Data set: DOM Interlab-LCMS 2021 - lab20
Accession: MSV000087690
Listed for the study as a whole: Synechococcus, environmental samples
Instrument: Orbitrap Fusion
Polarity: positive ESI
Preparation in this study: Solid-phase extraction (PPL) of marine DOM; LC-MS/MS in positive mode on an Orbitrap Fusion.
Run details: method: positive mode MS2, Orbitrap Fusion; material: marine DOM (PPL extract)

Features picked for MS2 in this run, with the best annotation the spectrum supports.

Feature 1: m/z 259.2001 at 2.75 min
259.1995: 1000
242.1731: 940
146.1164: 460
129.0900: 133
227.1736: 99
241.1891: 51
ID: Likely formula C13H26N2O3 ([M+H]+, ion C13H27N2O3+). Estimated probability 0.99.
Assigned peaks: 259.1995 precursor | 242.1731 C13H24NO3+ | 241.1891 C13H25N2O2+ | 227.1736 C12H23N2O2+ | 146.1164 C7H16NO2+ | 129.0900 C7H13O2+
Structure candidates for C13H26N2O3 [M+H]+, most likely first: methyl 6-(6-aminohexanoylamino)hexanoate, COC(=O)CCCCCNC(=O)CCCCCN (in silico): 0.21 | not listed: 0.79

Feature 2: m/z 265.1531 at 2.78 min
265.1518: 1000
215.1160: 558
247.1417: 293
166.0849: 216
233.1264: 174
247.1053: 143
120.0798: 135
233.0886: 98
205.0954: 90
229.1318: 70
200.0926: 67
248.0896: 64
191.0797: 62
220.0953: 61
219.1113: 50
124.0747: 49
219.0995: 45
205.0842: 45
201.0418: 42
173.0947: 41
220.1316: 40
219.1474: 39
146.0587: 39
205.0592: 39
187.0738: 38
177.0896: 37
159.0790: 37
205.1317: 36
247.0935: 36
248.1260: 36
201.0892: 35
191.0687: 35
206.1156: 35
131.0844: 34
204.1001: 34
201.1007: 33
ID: Ion formula C14H21N2O3+; adduct and structure open. Estimated probability 0.98.
Assigned peaks: 265.1518 precursor | 248.1260 C14H18NO3+ | 247.1417 C14H19N2O2+ | 233.1264 C13H17N2O2+ | 229.1318 C14H17N2O+ | 220.1316 C13H18NO2+ | 220.0953 C12H14NO3+ | 219.1474 C13H19N2O+ | 219.1113 C12H15N2O2+ | 219.0995 C13H15O3+ | 215.1160 C13H15N2O+ | 206.1156 C12H16NO2+ | 205.1317 C12H17N2O+ | 205.0954 C11H13N2O2+ | 205.0842 C12H13O3+ | 204.1001 C12H14NO2+ | 201.1007 C12H13N2O+ | 201.0892 C13H13O2+ | 200.0926 C12H12N2O+• | 191.0797 C10H11N2O2+ | 191.0687 C11H11O3+ | 187.0738 C12H11O2+ | 177.0896 C11H13O2+ | 173.0947 C12H13O+ | 166.0849 C9H12NO2+ | 159.0790 C11H11O+ | 146.0587 C9H8NO+ | 131.0844 C10H11+ | 124.0747 C7H10NO+ | 120.0798 C8H10N+

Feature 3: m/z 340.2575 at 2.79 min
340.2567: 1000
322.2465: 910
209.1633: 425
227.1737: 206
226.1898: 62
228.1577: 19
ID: Ion formula C18H34N3O3+; adduct and structure open. Estimated probability 1.00.
Assigned peaks: 340.2567 precursor | 322.2465 C18H32N3O2+ | 227.1737 C12H23N2O2+ | 226.1898 C12H24N3O+ | 209.1633 C12H21N2O+

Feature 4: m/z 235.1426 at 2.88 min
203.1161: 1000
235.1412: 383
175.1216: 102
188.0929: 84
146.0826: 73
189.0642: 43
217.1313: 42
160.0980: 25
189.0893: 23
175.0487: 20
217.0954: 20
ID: Likely formula C13H18N2O2 ([M+H]+, ion C13H19N2O2+). Estimated probability 0.72.
Assigned peaks: 235.1412 precursor | 217.1313 C13H17N2O+ | 203.1161 C12H15N2O+ | 175.1216 C11H15N2+

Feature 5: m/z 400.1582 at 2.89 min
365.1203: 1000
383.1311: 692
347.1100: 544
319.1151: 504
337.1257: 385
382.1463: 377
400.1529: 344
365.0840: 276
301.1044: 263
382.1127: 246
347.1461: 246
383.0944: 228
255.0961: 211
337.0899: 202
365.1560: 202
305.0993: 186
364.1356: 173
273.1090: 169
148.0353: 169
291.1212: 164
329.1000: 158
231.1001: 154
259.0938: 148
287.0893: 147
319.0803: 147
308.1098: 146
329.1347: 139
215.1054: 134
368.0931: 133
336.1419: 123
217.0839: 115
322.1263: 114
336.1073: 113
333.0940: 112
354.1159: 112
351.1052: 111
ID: Ion formula C18H26NO9+; adduct and structure open. Estimated probability 1.00.
Assigned peaks: 400.1529 precursor | 383.1311 C18H23O9+ | 382.1463 C18H24NO8+ | 365.1203 C18H21O8+ | 364.1356 C18H22NO7+ | 354.1159 C16H20NO8+ | 351.1052 C17H19O8+ | 347.1100 C18H19O7+ | 337.1257 C17H21O7+ | 337.0899 C16H17O8+ | 336.1419 C17H22NO6+ | 333.0940 C17H17O7+ | 329.1000 C18H17O6+ | 322.1263 C16H20NO6+ | 319.1151 C17H19O6+ | 308.1098 C15H18NO6+ | 305.0993 C16H17O6+ | 301.1044 C17H17O5+ | 291.1212 C16H19O5+ | 287.0893 C16H15O5+ | 273.1090 C16H17O4+ | 259.0938 C15H15O4+ | 231.1001 C14H15O3+ | 217.0839 C13H13O3+ | 215.1054 C14H15O2+

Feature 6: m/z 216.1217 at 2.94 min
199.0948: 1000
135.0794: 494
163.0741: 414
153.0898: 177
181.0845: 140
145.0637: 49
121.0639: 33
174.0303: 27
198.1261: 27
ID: Ion formula C10H18NO4+; adduct and structure open. Estimated probability 1.00.
Assigned peaks: 199.0948 C10H15O4+ | 181.0845 C10H13O3+ | 163.0741 C10H11O2+ | 153.0898 C9H13O2+ | 145.0637 C10H9O+ | 135.0794 C9H11O+

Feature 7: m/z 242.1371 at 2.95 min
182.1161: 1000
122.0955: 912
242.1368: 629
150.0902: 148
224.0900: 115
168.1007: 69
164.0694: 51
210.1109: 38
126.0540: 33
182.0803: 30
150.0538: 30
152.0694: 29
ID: Ion formula C12H20NO4+; adduct and structure open. Likely class: Carboxylic acids and derivatives. Estimated probability 1.00.
Assigned peaks: 242.1368 precursor | 182.1161 C10H16NO2+ | 168.1007 C9H14NO2+ | 164.0694 C9H10NO2+ | 150.0902 C9H12NO+ | 122.0955 C8H12N+

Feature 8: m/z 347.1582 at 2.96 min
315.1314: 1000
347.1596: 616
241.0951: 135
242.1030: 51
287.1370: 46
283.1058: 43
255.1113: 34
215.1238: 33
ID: Unknown.

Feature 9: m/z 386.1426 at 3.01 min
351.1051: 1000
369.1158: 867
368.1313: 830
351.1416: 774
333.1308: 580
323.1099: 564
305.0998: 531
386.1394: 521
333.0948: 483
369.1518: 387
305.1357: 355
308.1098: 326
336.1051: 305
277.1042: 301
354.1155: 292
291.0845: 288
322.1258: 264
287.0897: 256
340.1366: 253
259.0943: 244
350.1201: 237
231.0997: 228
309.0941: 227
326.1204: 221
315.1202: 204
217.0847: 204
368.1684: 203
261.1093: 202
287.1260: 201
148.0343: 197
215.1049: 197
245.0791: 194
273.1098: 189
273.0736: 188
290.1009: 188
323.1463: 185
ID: Ion formula C17H24NO9+; adduct and structure open. Estimated probability 1.00.
Assigned peaks: 386.1394 precursor | 369.1158 C17H21O9+ | 368.1313 C17H22NO8+ | 354.1155 C16H20NO8+ | 351.1051 C17H19O8+ | 350.1201 C17H20NO7+ | 340.1366 C16H22NO7+ | 336.1051 C16H18NO7+ | 333.0948 C17H17O7+ | 326.1204 C15H20NO7+ | 323.1099 C16H19O7+ | 322.1258 C16H20NO6+ | 309.0941 C15H17O7+ | 308.1098 C15H18NO6+ | 305.0998 C16H17O6+ | 291.0845 C15H15O6+ | 290.1009 C15H16NO5+ | 287.0897 C16H15O5+ | 277.1042 C15H17O5+ | 273.1098 C16H17O4+ | 273.0736 C15H13O5+ | 261.1093 C15H17O4+ | 259.0943 C15H15O4+ | 245.0791 C14H13O4+ | 231.0997 C14H15O3+ | 217.0847 C13H13O3+ | 215.1049 C14H15O2+

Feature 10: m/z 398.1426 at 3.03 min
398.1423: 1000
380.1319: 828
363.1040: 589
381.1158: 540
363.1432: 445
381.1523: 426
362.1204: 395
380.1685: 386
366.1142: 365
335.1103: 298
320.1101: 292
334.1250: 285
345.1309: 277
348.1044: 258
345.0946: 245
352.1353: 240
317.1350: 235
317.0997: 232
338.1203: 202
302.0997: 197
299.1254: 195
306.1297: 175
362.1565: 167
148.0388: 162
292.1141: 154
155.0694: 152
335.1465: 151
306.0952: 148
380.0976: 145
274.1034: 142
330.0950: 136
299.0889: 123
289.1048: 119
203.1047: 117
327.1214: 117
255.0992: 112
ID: Best ion formula, uncertain: C18H24NO9+. Estimated probability 0.89.
Assigned peaks: 398.1423 precursor | 381.1158 C18H21O9+ | 380.1319 C18H22NO8+ | 363.1040 C18H19O8+ | 362.1204 C18H20NO7+ | 352.1353 C17H22NO7+ | 348.1044 C17H18NO7+ | 345.0946 C18H17O7+ | 338.1203 C16H20NO7+ | 335.1103 C17H19O7+ | 334.1250 C17H20NO6+ | 330.0950 C17H16NO6+ | 320.1101 C16H18NO6+ | 317.0997 C17H17O6+ | 306.0952 C15H16NO6+ | 302.0997 C16H16NO5+ | 299.0889 C17H15O5+ | 289.1048 C16H17O5+ | 274.1034 C12H18O7+• | 255.0992 C16H15O3+ | 203.1047 C13H15O2+ | 155.0694 C8H11O3+

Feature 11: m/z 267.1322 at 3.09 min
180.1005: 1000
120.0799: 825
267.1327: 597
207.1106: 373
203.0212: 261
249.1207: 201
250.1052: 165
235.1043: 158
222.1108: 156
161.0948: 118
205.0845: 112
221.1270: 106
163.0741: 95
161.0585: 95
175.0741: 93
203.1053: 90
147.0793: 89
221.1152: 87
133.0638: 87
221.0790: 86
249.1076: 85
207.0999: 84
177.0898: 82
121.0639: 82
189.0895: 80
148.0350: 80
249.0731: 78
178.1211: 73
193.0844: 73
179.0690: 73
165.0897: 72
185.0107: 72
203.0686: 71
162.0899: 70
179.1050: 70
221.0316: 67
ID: Likely formula C13H18N2O4 ([M+H]+, ion C13H19N2O4+). Likely class: Carboxylic acids and derivatives. Estimated probability 0.95.
Assigned peaks: 267.1327 precursor | 250.1052 C13H16NO4+ | 249.1207 C13H17N2O3+ | 222.1108 C12H16NO3+ | 221.1270 C12H17N2O2+ | 221.0790 C12H13O4+ | 207.1106 C11H15N2O2+ | 207.0999 C12H15O3+ | 205.0845 C12H13O3+ | 203.0686 C12H11O3+ | 193.0844 C11H13O3+ | 189.0895 C12H13O2+ | 180.1005 C10H14NO2+ | 179.1050 C11H15O2+ | 179.0690 C10H11O3+ | 178.1211 C11H16NO+ | 177.0898 C11H13O2+ | 175.0741 C11H11O2+ | 165.0897 C10H13O2+ | 163.0741 C10H11O2+ | 162.0899 C10H12NO+ | 161.0948 C11H13O+ | 161.0585 C10H9O2+ | 147.0793 C10H11O+ | 133.0638 C9H9O+ | 121.0639 C8H9O+ | 120.0799 C8H10N+

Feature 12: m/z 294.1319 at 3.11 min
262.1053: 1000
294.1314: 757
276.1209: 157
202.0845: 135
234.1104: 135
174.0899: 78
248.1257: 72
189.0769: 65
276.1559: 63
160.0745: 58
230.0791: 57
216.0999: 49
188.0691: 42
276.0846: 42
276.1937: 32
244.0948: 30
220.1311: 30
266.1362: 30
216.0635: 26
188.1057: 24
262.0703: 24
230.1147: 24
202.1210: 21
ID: Likely formula C15H19NO5 ([M+H]+, ion C15H20NO5+). Estimated probability 0.90.
Assigned peaks: 294.1314 precursor | 276.1209 C15H18NO4+ | 262.1053 C14H16NO4+ | 248.1257 C14H18NO3+ | 234.1104 C13H16NO3+ | 230.0791 C13H12NO3+ | 216.0999 C13H14NO2+ | 202.0845 C12H12NO2+ | 188.0691 C11H10NO2+ | 174.0899 C11H12NO+ | 160.0745 C10H10NO+

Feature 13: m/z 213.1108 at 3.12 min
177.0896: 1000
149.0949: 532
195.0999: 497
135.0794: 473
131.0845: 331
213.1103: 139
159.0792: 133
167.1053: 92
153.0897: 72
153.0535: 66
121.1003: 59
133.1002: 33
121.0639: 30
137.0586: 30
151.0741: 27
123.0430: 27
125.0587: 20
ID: Ion formula C11H17O4+; adduct and structure open. Estimated probability 1.00.
Assigned peaks: 213.1103 precursor | 195.0999 C11H15O3+ | 177.0896 C11H13O2+ | 167.1053 C10H15O2+ | 159.0792 C11H11O+ | 153.0897 C9H13O2+ | 153.0535 C8H9O3+ | 149.0949 C10H13O+ | 135.0794 C9H11O+ | 131.0845 C10H11+ | 121.1003 C9H13+

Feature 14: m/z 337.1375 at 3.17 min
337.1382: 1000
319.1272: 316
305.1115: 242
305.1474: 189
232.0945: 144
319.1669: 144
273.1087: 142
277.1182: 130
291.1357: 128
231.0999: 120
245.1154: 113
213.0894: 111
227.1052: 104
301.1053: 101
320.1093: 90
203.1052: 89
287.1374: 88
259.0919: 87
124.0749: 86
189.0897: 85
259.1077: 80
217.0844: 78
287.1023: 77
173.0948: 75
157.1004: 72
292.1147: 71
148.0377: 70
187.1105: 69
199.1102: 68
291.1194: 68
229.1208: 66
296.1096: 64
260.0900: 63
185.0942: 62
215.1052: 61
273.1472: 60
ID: Best ion formula, uncertain: C16H21N2O6+. Estimated probability 0.76.
Assigned peaks: 337.1382 precursor | 319.1272 C16H19N2O5+ | 305.1115 C15H17N2O5+ | 296.1096 C14H18NO6+ | 292.1147 C15H18NO5+ | 260.0900 C14H14NO4+ | 245.1154 C15H17O3+ | 232.0945 C13H14NO3+ | 231.0999 C14H15O3+ | 229.1208 C15H17O2+ | 227.1052 C15H15O2+ | 217.0844 C13H13O3+ | 215.1052 C14H15O2+ | 213.0894 C14H13O2+ | 203.1052 C13H15O2+ | 199.1102 C14H15O+ | 189.0897 C12H13O2+ | 187.1105 C13H15O+ | 185.0942 C13H13O+ | 173.0948 C12H13O+ | 157.1004 C12H13+ | 148.0377 C8H6NO2+ | 124.0749 C7H10NO+

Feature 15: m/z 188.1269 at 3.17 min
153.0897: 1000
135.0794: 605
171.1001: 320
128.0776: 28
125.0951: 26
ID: Likely formula C9H14O3 ([M+NH4]+, ion C9H18NO3+). Estimated probability 0.94.
Assigned peaks: 171.1001 C9H15O3+ | 153.0897 C9H13O2+ | 135.0794 C9H11O+
Structure candidates for C9H14O3 [M+NH4]+, most likely first: 5-(4-oxopentyl)oxolan-2-one, CC(=O)CCCC1CCC(=O)O1: 0.22 | 6-(3-oxobutyl)oxan-2-one, CC(=O)CCC1CCCC(=O)O1: 0.04 | not listed: 0.74

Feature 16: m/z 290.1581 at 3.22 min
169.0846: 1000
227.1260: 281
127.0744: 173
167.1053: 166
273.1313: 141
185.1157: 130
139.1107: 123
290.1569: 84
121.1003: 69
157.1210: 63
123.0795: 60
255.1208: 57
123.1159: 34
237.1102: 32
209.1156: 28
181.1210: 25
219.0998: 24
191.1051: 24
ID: Likely formula C13H20O6 ([M+NH4]+, ion C13H24NO6+). Estimated probability 0.90.
Assigned peaks: 290.1569 precursor | 273.1313 C13H21O6+ | 255.1208 C13H19O5+ | 227.1260 C12H19O4+ | 185.1157 C10H17O3+ | 169.0846 C9H13O3+ | 167.1053 C10H15O2+ | 157.1210 C9H17O2+ | 139.1107 C9H15O+ | 127.0744 C7H11O2+ | 123.0795 C8H11O+ | 121.1003 C9H13+
Structure candidates for C13H20O6 [M+NH4]+, most likely first: 6,8-dioxotridecanedioic acid, O=C(O)CCCCC(=O)CC(=O)CCCCC(=O)O: 0.05 | CCC1CC(=O)OC(C)CC(=O)OC(C)CC(=O)O1: 0.03 | CC(C)(CC(=O)CC(=O)CC(C)(C)C(=O)O)C(=O)O (in silico): 0.03 | not listed: 0.89

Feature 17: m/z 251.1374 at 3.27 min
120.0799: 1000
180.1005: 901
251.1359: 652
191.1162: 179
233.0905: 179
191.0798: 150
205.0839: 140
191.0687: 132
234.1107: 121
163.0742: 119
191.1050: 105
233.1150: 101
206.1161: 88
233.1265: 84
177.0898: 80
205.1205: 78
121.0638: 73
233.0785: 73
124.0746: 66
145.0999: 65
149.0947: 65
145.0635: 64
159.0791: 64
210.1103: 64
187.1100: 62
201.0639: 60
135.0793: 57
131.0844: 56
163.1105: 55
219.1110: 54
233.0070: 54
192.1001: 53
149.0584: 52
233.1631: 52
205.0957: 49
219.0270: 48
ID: Ion formula C13H19N2O3+; adduct and structure open. Estimated probability 1.00.
Assigned peaks: 251.1359 precursor | 234.1107 C13H16NO3+ | 233.1265 C13H17N2O2+ | 219.1110 C12H15N2O2+ | 210.1103 C11H16NO3+ | 206.1161 C12H16NO2+ | 205.0957 C11H13N2O2+ | 205.0839 C12H13O3+ | 192.1001 C11H14NO2+ | 191.1162 C11H15N2O+ | 191.1050 C12H15O2+ | 191.0798 C10H11N2O2+ | 191.0687 C11H11O3+ | 180.1005 C10H14NO2+ | 177.0898 C11H13O2+ | 163.1105 C11H15O+ | 163.0742 C10H11O2+ | 159.0791 C11H11O+ | 149.0947 C10H13O+ | 149.0584 C9H9O2+ | 145.0999 C11H13+ | 145.0635 C10H9O+ | 135.0793 C9H11O+ | 131.0844 C10H11+ | 124.0746 C7H10NO+ | 121.0638 C8H9O+ | 120.0799 C8H10N+

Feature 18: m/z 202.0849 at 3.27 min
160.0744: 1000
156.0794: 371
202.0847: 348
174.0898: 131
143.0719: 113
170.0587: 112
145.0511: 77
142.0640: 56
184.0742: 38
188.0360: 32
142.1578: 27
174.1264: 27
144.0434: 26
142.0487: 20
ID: Ion formula C12H12NO2+; adduct and structure open. Likely class: Indoles and derivatives. Estimated probability 1.00.
Assigned peaks: 202.0847 precursor | 174.0898 C11H12NO+ | 170.0587 C11H8NO+ | 160.0744 C10H10NO+ | 156.0794 C11H10N+ | 143.0719 C10H9N+• | 142.0640 C10H8N+
